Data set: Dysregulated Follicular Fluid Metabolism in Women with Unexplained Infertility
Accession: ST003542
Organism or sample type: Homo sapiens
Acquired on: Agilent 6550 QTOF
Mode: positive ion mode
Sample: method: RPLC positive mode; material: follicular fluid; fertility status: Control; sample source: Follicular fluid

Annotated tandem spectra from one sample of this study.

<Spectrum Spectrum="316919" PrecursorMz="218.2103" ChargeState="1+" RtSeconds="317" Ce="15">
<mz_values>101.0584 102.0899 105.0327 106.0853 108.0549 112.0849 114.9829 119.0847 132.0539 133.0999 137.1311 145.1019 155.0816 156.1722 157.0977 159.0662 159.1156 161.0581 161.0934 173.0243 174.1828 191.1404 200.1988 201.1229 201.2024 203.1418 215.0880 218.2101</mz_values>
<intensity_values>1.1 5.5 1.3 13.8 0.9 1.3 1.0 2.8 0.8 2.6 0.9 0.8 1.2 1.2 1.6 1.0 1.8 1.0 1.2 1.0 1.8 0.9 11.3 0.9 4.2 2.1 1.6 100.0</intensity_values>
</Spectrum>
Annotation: Composition C12H28NO2+; not identified further.
Candidates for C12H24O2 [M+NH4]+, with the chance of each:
- Dodecanoic acid, CCCCCCCCCCCC(=O)O (25%)
- none of these (75%)
Annotated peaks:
- 101.0584: C5H9O2+
- 102.0899: C5H12NO+
- 106.0853: C4H12NO2+
- 137.1311: C10H17+
- 200.1988: C12H26NO+
- 218.2101: C12H28NO2+ (precursor)

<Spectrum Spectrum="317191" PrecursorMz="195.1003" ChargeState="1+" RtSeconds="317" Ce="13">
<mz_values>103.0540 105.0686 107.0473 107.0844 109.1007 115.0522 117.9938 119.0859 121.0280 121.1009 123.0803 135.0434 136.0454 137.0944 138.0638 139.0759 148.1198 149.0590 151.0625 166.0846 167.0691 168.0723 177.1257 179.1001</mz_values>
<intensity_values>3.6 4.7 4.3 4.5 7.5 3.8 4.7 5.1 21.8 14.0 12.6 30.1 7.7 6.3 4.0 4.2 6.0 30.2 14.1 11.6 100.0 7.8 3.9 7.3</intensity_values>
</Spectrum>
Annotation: C11H15O3+; most likely C11H14O3 as [M+H]+. No structure assigned. Class: Benzene and substituted derivatives.
Candidates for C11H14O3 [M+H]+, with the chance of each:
- Ethyl 4-ethoxybenzoate, CCOC(=O)c1ccc(OCC)cc1 (43%)
- none of these (57%)
Annotated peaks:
- 105.0686: C8H9+
- 107.0844: C8H11+
- 109.1007: C8H13+
- 121.0280: C7H5O2+
- 121.1009: C9H13+
- 123.0803: C8H11O+
- 135.0434: C8H7O2+
- 137.0944: C9H13O+
- 149.0590: C9H9O2+
- 167.0691: C9H11O3+

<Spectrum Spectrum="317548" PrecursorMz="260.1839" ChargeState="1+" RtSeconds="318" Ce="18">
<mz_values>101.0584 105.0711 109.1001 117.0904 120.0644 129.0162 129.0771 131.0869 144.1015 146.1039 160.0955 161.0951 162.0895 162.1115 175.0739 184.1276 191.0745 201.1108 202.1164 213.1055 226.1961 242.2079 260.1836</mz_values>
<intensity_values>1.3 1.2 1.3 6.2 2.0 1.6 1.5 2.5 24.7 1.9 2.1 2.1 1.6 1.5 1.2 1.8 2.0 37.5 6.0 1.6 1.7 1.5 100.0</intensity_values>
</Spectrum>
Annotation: Composition C13H26NO4+; not identified further. Class: Fatty Acyls.
Annotated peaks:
- 117.0904: C6H13O2+
- 120.0644: C4H10NO3+
- 144.1015: C7H14NO2+
- 160.0955: C7H14NO3+
- 161.0951: C11H13O+
- 162.0895: C10H12NO+
- 201.1108: C10H17O4+
- 260.1836: C13H26NO4+ (precursor)
